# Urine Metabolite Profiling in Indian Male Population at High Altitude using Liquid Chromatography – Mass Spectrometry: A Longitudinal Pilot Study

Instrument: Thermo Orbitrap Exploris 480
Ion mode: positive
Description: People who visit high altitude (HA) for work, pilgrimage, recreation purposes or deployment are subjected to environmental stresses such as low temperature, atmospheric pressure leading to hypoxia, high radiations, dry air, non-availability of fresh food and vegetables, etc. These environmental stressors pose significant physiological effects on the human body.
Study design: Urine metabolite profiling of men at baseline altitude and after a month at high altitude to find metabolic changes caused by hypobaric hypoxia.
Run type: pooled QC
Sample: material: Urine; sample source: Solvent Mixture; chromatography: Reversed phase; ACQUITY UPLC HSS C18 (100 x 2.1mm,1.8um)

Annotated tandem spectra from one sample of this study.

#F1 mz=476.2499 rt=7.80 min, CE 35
67.0543 7 C5H7+
81.0700 16 C6H9+
85.0285 7 C4H5O2+
85.0649 7 C5H9O+
93.0701 17 C7H9+
95.0856 22 C7H11+
105.0370 22
107.0857 12 C8H11+
109.1013 13 C8H13+
114.0663 6
119.0856 23 C9H11+
121.1013 100 C9H13+
122.1048 8
123.1170 7 C9H15+
133.1014 9 C10H13+
135.1171 20 C10H15+
141.0179 7 C6H5O4+
145.1013 14 C11H13+
149.0965 7 C10H13O+
161.1330 7 C12H17+
163.1121 38 C11H15O+
164.1153 6
177.0912 9 C11H13O2+
187.1487 6 C14H19+
191.1072 7 C12H15O2+
199.1484 12 C15H19+
201.1641 28 C15H21+
219.1750 21 C15H23O+
229.1588 15 C16H21O+
237.1852 13 C15H25O2+
247.1698 70 C16H23O2+
247.2052 7 C17H27O+
248.1730 10
249.1854 8 C16H25O2+
265.1801 43 C16H25O3+
266.1836 8
Annotation: Likely formula C22H34O10 ([M+NH4]+, ion C22H38NO10+).

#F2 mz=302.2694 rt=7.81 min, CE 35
57.0699 2 C4H9+
71.0856 1 C5H11+
73.0285 9 C3H5O2+
88.0758 6 C4H10NO+
134.0815 2 C5H12NO3+
230.2480 11 C14H32NO+ loss of C3H4O2
231.2515 2
256.2638 23 C16H34NO+ loss of CH2O2
257.2673 4
284.2589 3 C17H34NO2+ loss of H2O
302.2692 100 C17H36NO3+ (precursor)
Annotation: Likely formula C17H35NO3 ([M+H]+, ion C17H36NO3+).

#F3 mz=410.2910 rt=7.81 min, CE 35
60.0808 27 C3H10N+
67.0543 26 C5H7+
69.0699 9 C5H9+
71.0856 10 C5H11+
79.0542 5 C6H7+
81.0699 19 C6H9+
83.0492 4 C5H7O+
83.0855 5 C6H11+
85.0285 32 C4H5O2+
85.0648 11 C5H9O+
91.0543 8 C7H7+
93.0700 12 C7H9+
95.0856 15 C7H11+
97.0648 5 C6H9O+
97.1012 4 C7H13+
99.0805 20 C6H11O+
107.0854 13 C8H11+
109.1012 51 C8H13+
119.0857 31 C9H11+
121.1013 51 C9H13+
123.1169 8 C9H15+
125.0597 4 C7H9O2+
133.1013 29 C10H13+
134.1047 5
135.1172 5 C10H15+
144.1019 11 C7H14NO2+
145.0497 5 C6H9O4+
147.1167 13 C11H15+
161.1325 6 C12H17+
163.1484 8 C12H19+
189.1640 61 C14H21+
190.1671 7
207.1746 12 C14H23O+
227.0922 5 C11H15O5+
235.1328 4 C14H19O3+
410.2906 100 C23H40NO5+ (precursor)
Annotation: Level 3: CAR 16:3;O | C23H39NO5 | [M+H]+.

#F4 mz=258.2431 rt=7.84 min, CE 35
57.0700 6 C4H9+
71.0855 4 C5H11+
73.0285 52 C3H5O2+
90.0549 3 C3H8NO2+
212.2375 67 C14H30N+ loss of CH2O2
213.2410 10
258.2430 100 C15H32NO2+ (precursor)
Annotation: Likely formula C15H31NO2 ([M+H]+, ion C15H32NO2+).

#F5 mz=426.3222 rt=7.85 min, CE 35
119.0859 5 C9H11+
122.0272 5
159.1169 5 C12H15+
213.1640 7 C16H21+
245.1540 7
319.2425 5
337.2530 7 C24H33O+ loss of H11NO4
355.2637 100 C24H35O2+ loss of H9NO3
356.2670 27
373.2742 7 C24H37O3+ loss of 2 H2O + NH3
Annotation: Tentative: cholic acid (C24H40O5, [M+NH4]+), O=C(O)CCC(C)C1CCC2C3C(O)CC4CC(O)CCC4(C)C3CC(O)C12C, or a close isomer.

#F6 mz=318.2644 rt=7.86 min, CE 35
57.0699 5 C4H9+
73.0285 100 C3H5O2+
104.0706 7 C4H10NO2+
150.0762 12 C5H12NO4+
165.0912 16 C10H13O2+
246.2431 7 C14H32NO2+ loss of C3H4O2
270.2430 22 C16H32NO2+ loss of CH4O2
318.2644 51 C17H36NO4+ (precursor)
Annotation: Tentative composition C17H36NO4+.

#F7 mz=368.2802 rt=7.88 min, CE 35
60.0808 15 C3H10N+
81.0699 4 C6H9+
85.0285 100 C4H5O2+
123.1170 4 C9H15+
144.1020 5 C7H14NO2+
189.1638 7 C14H21+
368.2799 21 C21H38NO4+ (precursor)
Annotation: CAR 14:2, C21H37NO4, [M+H]+; acylcarnitine by its class-specific fragments.

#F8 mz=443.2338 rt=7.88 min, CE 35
81.0698 1 C6H9+
95.0856 2 C7H11+
121.1012 1 C9H13+
133.1010 1 C10H13+
147.1167 1 C11H15+
415.2019 23 C26H27N2O3+ loss of C2H4
416.2057 7
443.2336 100 C28H31N2O3+ (precursor)
Annotation: The ion is C28H31N2O3+.

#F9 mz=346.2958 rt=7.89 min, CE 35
88.0758 4 C4H10NO+
102.0915 2 C5H12NO+
256.2638 41 C16H34NO+ loss of C3H6O3
257.2673 8
328.2847 9 C19H38NO3+ loss of H2O
329.2881 2
346.2956 100 C19H40NO4+ (precursor)
Annotation: Tentative composition C19H40NO4+.

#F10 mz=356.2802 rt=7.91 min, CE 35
60.0808 13 C3H10N+
69.0700 5 C5H9+
83.0857 8 C6H11+
85.0285 100 C4H5O2+
97.1013 15 C7H13+
111.1171 5 C8H15+
177.1639 5 C13H21+
195.1748 4 C13H23O+
297.2064 11 C17H29O4+ loss of C3H9N
356.2802 25 C20H38NO4+ (precursor)
Annotation: Fragments are those of a acylcarnitine. Mass fits CAR 13:1, C20H37NO4, as [M+H]+. The chain is known only by its carbons and double bonds.

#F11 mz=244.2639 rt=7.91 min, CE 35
57.0700 3 C4H9+
58.0651 1 C3H8N+
62.0601 6 C2H8NO+
71.0856 2 C5H11+
85.1013 2 C6H13+
130.0500 1
170.0604 2
226.2535 4 C15H32N+ loss of H2O
227.2568 1
244.2639 100 C15H34NO+ (precursor)
Annotation: Likely formula C15H33NO ([M+H]+, ion C15H34NO+).
Structure candidates for C15H33NO [M+H]+, most likely first: 2-(tridecan-2-ylamino)ethanol, CCCCCCCCCCCC(C)NCCO, p=0.15 | other, p=0.85

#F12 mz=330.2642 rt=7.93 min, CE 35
57.0700 3 C4H9+
73.0285 62 C3H5O2+
116.0707 9 C5H10NO2+
212.2374 11 C14H30N+
258.2430 15 C15H32NO2+ loss of C3H4O2
284.2588 74 C17H34NO2+ loss of CH2O2
285.2623 15
330.2643 100 C18H36NO4+ (precursor)
Annotation: The ion is C18H36NO4+.

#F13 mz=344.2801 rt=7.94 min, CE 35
57.0700 8 C4H9+
60.0808 10 C3H10N+
71.0856 5 C5H11+
73.0285 99 C3H5O2+
81.0700 4 C6H9+
85.0285 100 C4H5O2+
86.0318 5
95.0858 5 C7H11+
147.0555 4
219.0768 5
241.2357 9
270.2429 7 C16H32NO2+ loss of C3H6O2
284.2012 8
285.1950 20
344.2799 17 C19H38NO4+ (precursor)
Annotation: The ion is C19H38NO4+.

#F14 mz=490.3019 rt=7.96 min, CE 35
67.0543 24 C5H7+
69.0699 29 C5H9+
81.0699 66 C6H9+
85.0285 19 C4H5O2+
93.0701 24 C7H9+
95.0856 78 C7H11+
97.1012 23 C7H13+
107.0857 35 C8H11+
109.1013 45 C8H13+
114.0664 27
121.1012 43 C9H13+
123.1168 28 C9H15+
131.0855 18 C10H11+
133.1016 29 C10H13+
135.1172 25 C10H15+
141.0184 40 C6H5O4+
145.1012 18 C11H13+
147.1171 19 C11H15+
149.0962 51 C10H13O+
149.1327 22 C11H17+
163.1123 19 C11H15O+
165.1276 19 C11H17O+
167.1069 57 C10H15O2+
173.1328 19 C13H17+
181.1228 22 C11H17O2+
215.1796 31 C16H23+
219.2110 24 C16H27+
233.1907 19 C16H25O+
243.1753 22 C17H23O+
243.2109 70 C18H27+
251.2008 85 C16H27O2+
261.1852 53 C17H25O2+
261.2219 41 C18H29O+
279.1959 34 C17H27O3+
279.2319 100 C18H31O2+
280.2354 19
Annotation: Likely formula C24H40O9 ([M+NH4]+, ion C24H44NO9+).

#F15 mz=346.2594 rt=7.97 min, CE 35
57.0699 4 C4H9+
73.0284 100 C3H5O2+
132.0656 6 C5H10NO3+
270.2433 4 C16H32NO2+ loss of C2H4O3
346.2592 10 C18H36NO5+ (precursor)
Annotation: The ion is C18H36NO5+.

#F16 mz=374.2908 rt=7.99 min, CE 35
73.0284 21 C3H5O2+
116.0707 5 C5H10NO2+
160.0970 3 C7H14NO3+
212.2374 10 C14H30N+
284.2586 77 C17H34NO2+ loss of C3H6O3
285.2620 15
302.2693 12 C17H36NO3+ loss of C3H4O2
328.2850 42 C19H38NO3+ loss of CH2O2
329.2881 10
374.2904 100 C20H40NO5+ (precursor)
Annotation: Tentative composition C20H40NO5+.

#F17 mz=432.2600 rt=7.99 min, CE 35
69.0699 17 C5H9+
76.0393 25
81.0699 36 C6H9+
93.0700 11 C7H9+
95.0856 50 C7H11+
105.0699 36 C8H9+
107.0856 40 C8H11+
109.1012 38 C8H13+
111.1169 8 C8H15+
119.0856 68 C9H11+
120.0891 5
121.1012 20 C9H13+
123.1169 17 C9H15+
133.1012 52 C10H13+
135.1170 12 C10H15+
141.0183 36 C6H5O4+
147.1169 51 C11H15+
148.1204 6
149.1327 12 C11H17+
158.0815 10 C7H12NO3+
159.1171 8 C12H15+
161.1325 22 C12H17+
163.1483 40 C12H19+
175.1480 12 C13H19+
201.1640 11 C15H21+
203.1796 100 C15H23+
204.1828 14
211.1482 8 C16H19+
213.1641 6 C16H21+
215.1797 11 C16H23+
221.1900 14 C15H25O+
229.1581 6 C16H21O+
321.2583 18
339.2683 19
414.3005 15
415.3048 6
Annotation: The ion is C21H38NO8+.

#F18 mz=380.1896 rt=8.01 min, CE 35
76.0216 8 C2H6NS+
118.0322 13 C4H8NOS+
119.0856 100 C9H11+
120.0890 9
122.0271 38 C3H8NO2S+
146.0272 7 C5H8NO2S+
164.0378 13 C5H10NO3S+
Annotation: Likely formula C20H29NO4S ([M+H]+, ion C20H30NO4S+).
